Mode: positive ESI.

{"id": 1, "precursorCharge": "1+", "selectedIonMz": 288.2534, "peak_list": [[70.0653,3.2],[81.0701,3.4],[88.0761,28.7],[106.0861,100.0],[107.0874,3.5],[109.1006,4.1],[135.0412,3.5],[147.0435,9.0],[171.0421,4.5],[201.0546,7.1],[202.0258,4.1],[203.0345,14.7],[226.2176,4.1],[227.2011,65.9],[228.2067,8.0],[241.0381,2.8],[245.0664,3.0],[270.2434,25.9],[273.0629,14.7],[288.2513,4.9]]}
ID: [M+H]+ of C16H33NO3: Lauryl diethanolamide, CCCCCCCCCCCC(=O)N(CCO)CCO, or an isomer much like it. Class: Fatty Acyls. Observed at 6.3 min.
Candidates for C16H33NO3 [M+H]+, with the chance of each: Lauryl diethanolamide, CCCCCCCCCCCC(=O)N(CCO)CCO 15%; not listed 85%
Assigned peaks: 88.0761 C4H10NO+; 106.0861 C4H12NO2+; 109.1006 C8H13+; 227.2011 C14H27O2+ loss of C2H7NO; 270.2434 C16H32NO2+ loss of H2O; 288.2513 C16H34NO3+ (precursor)

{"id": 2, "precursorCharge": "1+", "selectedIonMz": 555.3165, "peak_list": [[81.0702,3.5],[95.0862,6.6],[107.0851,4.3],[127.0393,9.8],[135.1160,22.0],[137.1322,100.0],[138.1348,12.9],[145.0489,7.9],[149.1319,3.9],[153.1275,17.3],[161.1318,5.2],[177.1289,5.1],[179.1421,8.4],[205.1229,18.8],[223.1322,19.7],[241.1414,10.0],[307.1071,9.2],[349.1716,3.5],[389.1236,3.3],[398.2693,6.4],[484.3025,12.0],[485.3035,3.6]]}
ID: Ion formula C29H47O10+; adduct and structure open. Observed at 6.4 min.
Assigned peaks: 95.0862 C7H11+; 107.0851 C8H11+; 127.0393 C6H7O3+; 135.1160 C10H15+; 137.1322 C10H17+; 145.0489 C6H9O4+; 153.1275 C10H17O+; 161.1318 C12H17+; 179.1421 C12H19O+; 205.1229 C13H17O2+; 223.1322 C13H19O3+; 484.3025 C26H44O8+•

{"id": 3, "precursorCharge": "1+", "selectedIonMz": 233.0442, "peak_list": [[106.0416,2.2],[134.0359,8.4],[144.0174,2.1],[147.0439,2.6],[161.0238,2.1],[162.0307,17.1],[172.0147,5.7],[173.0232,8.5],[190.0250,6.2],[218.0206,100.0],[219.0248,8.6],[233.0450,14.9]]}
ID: Ion formula C12H9O5+; adduct and structure open. Observed at 6.5 min.
Assigned peaks: 162.0307 C9H6O3+•; 218.0206 C11H6O5+•; 233.0450 C12H9O5+ (precursor)

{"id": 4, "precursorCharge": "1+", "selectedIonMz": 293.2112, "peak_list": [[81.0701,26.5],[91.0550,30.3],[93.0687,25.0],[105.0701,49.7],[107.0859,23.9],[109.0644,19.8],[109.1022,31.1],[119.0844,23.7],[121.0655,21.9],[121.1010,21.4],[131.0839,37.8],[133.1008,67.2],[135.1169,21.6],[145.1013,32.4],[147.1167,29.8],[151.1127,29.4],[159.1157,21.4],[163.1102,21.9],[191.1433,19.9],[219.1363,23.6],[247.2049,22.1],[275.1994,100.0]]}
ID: Likely formula C18H28O3 ([M+H]+, ion C18H29O3+). Observed at 6.5 min.
Candidates for C18H28O3 [M+H]+, with the chance of each: 10-OPDA, CCC=CCC1C=CC(=O)C1CCCCCCCC(=O)O 11%; 8-[3-oxo-2-[(E)-pent-2-enyl]cyclopenten-1-yl]octanoic acid, CCC=CCC1=C(CCCCCCCC(=O)O)CCC1=O 11%; not listed 78%
Assigned peaks: 81.0701 C6H9+; 91.0550 C7H7+; 105.0701 C8H9+; 107.0859 C8H11+; 109.0644 C7H9O+; 121.0655 C8H9O+; 121.1010 C9H13+; 133.1008 C10H13+; 135.1169 C10H15+; 145.1013 C11H13+; 147.1167 C11H15+; 159.1157 C12H15+; 191.1433 C13H19O+; 247.2049 C17H27O+ loss of CH2O2; 275.1994 C18H27O2+ loss of H2O

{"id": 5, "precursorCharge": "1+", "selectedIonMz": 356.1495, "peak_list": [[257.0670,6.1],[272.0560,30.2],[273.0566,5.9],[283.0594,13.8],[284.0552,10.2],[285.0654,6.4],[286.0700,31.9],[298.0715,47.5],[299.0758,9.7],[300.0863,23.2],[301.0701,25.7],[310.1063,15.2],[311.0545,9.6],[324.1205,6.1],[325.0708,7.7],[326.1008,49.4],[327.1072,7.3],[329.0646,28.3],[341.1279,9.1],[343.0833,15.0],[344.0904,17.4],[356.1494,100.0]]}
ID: Likely formula C20H21NO5 ([M+H]+, ion C20H22NO5+). Observed at 6.6 min.
Assigned peaks: 257.0670 C14H11NO4+•; 272.0560 C14H10NO5+ loss of C6H12; 283.0594 C16H11O5+ loss of C4H11N; 284.0552 C15H10NO5+ loss of C5H12; 286.0700 C15H12NO5+ loss of C5H10; 298.0715 C16H12NO5+ loss of C4H10; 300.0863 C16H14NO5+ loss of C4H8; 310.1063 C18H16NO4+ loss of C2H6O; 326.1008 C18H16NO5+ loss of C2H6; 356.1494 C20H22NO5+ (precursor)

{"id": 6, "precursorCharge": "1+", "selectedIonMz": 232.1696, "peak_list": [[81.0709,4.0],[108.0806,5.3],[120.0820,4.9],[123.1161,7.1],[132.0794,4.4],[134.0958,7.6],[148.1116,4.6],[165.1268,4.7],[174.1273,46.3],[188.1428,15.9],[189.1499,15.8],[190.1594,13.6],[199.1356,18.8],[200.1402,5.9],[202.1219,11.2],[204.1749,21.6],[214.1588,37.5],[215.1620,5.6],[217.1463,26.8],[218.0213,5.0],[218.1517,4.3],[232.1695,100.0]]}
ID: Likely formula C15H21NO ([M+H]+, ion C15H22NO+). Observed at 6.6 min.
Assigned peaks: 108.0806 C7H10N+; 123.1161 C9H15+; 134.0958 C9H12N+ loss of C6H10O; 148.1116 C10H14N+ loss of C5H8O; 165.1268 C11H17O+ loss of C4H5N; 174.1273 C12H16N+ loss of C3H6O; 188.1428 C13H18N+ loss of C2H4O; 190.1594 C13H20N+ loss of C2H2O; 199.1356 C14H17N+•; 202.1219 C13H16NO+ loss of C2H6; 204.1749 C14H22N+ loss of CO; 214.1588 C15H20N+ loss of H2O; 217.1463 C14H19NO+•; 232.1695 C15H22NO+ (precursor)

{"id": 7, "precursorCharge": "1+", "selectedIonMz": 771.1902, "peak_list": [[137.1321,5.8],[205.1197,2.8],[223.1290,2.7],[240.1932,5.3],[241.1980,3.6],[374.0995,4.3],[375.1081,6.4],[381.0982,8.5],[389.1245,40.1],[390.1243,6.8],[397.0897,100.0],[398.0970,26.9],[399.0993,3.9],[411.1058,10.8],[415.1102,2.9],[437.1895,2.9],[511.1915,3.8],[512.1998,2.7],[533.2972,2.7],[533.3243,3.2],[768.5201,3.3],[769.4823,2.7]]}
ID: Ion formula C38H36NaO16+; adduct and structure open. Observed at 6.6 min.
Assigned peaks: 137.1321 C10H17+; 375.1081 C19H19O8+; 397.0897 C19H18NaO8+; 398.0970 C19H19NaO8+•

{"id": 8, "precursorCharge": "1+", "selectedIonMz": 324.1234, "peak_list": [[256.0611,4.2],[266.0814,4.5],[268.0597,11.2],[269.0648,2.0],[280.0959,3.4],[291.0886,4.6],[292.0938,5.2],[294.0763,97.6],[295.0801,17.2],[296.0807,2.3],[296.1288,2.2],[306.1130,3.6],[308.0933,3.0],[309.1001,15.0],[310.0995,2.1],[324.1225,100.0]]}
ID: Ion formula C19H18NO4+; adduct and structure open. Class: Quinolines and derivatives. Observed at 6.7 min.
Assigned peaks: 256.0611 C14H10NO4+ loss of C5H8; 266.0814 C16H12NO3+ loss of C3H6O; 268.0597 C15H10NO4+ loss of C4H8; 294.0763 C17H12NO4+ loss of C2H6; 309.1001 C18H15NO4+•; 324.1225 C19H18NO4+ (precursor)

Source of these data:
Source given for the study: food metagenome
MS platform: maXis
Sample: extract: ethanol; material: polluted grapefruit outer skin, washed, unexposed to air; method: dilution 1x
Project: GFOP - Food - Plate16 fruit/veg
Repository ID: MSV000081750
